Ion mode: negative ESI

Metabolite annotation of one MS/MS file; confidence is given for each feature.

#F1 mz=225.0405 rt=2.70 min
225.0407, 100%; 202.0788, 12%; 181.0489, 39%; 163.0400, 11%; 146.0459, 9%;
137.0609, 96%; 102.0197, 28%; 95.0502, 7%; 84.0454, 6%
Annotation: C10H9O6-; most likely C10H10O6 as [M-H]-. No structure assigned. Confidence 0.97.
Ranked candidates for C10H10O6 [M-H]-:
O=C(O)CCc1cc(O)cc(O)c1C(=O)O (in silico): 0.11
2-[4-(carboxymethyl)-2,5-dihydroxyphenyl]acetic acid, O=C(O)Cc1cc(O)c(CC(=O)O)cc1O: 0.04
not listed: 0.85
Peaks:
225.0407: C10H9O6- precursor
163.0400: C9H7O3- (loss of CH2O3)
137.0609: C8H9O2- (loss of C2O4)
95.0502: C6H7O-

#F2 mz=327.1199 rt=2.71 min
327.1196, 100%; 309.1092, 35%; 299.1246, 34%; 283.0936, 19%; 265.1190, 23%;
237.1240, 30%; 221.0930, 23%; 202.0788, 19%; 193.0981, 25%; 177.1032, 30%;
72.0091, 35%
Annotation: Best ion formula, uncertain: C14H19N2O7-. Confidence 0.83.
Peaks:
327.1196: C14H19N2O7- precursor
309.1092: C14H17N2O6- (loss of H2O)
299.1246: C13H19N2O6- (loss of CO)
283.0936: C12H15N2O6- (loss of C2H4O)
265.1190: C13H17N2O4- (loss of CH2O3)
237.1240: C12H17N2O3- (loss of C2H2O4)
221.0930: C11H13N2O3-
193.0981: C10H13N2O2-
177.1032: C10H13N2O-
72.0091: C2H2NO2-

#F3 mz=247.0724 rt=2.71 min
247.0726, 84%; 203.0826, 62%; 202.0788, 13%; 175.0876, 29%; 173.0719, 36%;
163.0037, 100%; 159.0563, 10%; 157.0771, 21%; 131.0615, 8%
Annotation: C12H11N2O4-; most likely C12H12N2O4 as [M-H]-. No structure assigned. Confidence 0.75.
Peaks:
247.0726: C12H11N2O4- precursor
203.0826: C11H11N2O2- (loss of CO2)
175.0876: C10H11N2O- (loss of C2O3)
173.0719: C10H9N2O- (loss of C2H2O3)
159.0563: C9H7N2O- (loss of C3H4O3)
157.0771: C10H9N2- (loss of C2H2O4)
131.0615: C8H7N2-

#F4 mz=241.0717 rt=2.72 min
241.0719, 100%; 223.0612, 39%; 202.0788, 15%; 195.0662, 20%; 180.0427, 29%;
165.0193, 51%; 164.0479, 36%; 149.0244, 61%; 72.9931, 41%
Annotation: Ion formula C11H13O6-; adduct and structure open. Confidence 1.00.
Peaks:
241.0719: C11H13O6- precursor
223.0612: C11H11O5- (loss of H2O)
195.0662: C10H11O4- (loss of CH2O2)
180.0427: C9H8O4-•
165.0193: C8H5O4- (loss of C3H8O2)
164.0479: C9H8O3-•
149.0244: C8H5O3- (loss of C3H8O3)
72.9931: C2HO3-

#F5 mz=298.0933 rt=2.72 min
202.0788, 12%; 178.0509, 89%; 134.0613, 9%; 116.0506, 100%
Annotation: Ion formula C13H16NO7-; adduct and structure open. Confidence 0.93.
Ranked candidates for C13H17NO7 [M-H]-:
N-(4-carboxyphenyl)hexopyranosylamine, O=C(O)c1ccc(NC2OC(CO)C(O)C(O)C2O)cc1: 0.08
O=C(O)c1ccccc1NC1OC(CO)C(O)C(O)C1O: 0.04
not listed: 0.88
Peaks:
178.0509: C9H8NO3-
134.0613: C8H8NO-
116.0506: C8H6N-

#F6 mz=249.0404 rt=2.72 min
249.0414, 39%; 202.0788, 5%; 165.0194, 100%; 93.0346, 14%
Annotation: C12H9O6-; most likely C12H10O6 as [M-H]-. No structure assigned. Confidence 0.93.
Peaks:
249.0414: C12H9O6- precursor
165.0194: C8H5O4- (loss of C4H4O2)
93.0346: C6H5O-

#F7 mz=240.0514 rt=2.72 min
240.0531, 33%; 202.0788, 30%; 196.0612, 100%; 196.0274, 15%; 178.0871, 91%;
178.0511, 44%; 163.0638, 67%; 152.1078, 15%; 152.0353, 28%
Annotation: C10H10NO6-; most likely C10H11NO6 as [M-H]-. No structure assigned. Confidence 0.94.
Peaks:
240.0531: C10H10NO6- precursor
196.0612: C9H10NO4- (loss of CO2)
178.0511: C9H8NO3- (loss of CH2O3)
152.0353: C7H6NO3- (loss of C3H4O3)

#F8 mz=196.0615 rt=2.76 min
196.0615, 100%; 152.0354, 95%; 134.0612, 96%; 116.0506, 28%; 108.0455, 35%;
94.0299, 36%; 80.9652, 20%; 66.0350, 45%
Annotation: Ion formula C9H10NO4-; adduct and structure open. Confidence 1.00.
Peaks:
196.0615: C9H10NO4- precursor
152.0354: C7H6NO3- (loss of C2H4O)
134.0612: C8H8NO- (loss of CH2O3)
116.0506: C8H6N- (loss of CH4O4)
108.0455: C6H6NO- (loss of C3H4O3)
94.0299: C5H4NO-
66.0350: C4H4N-
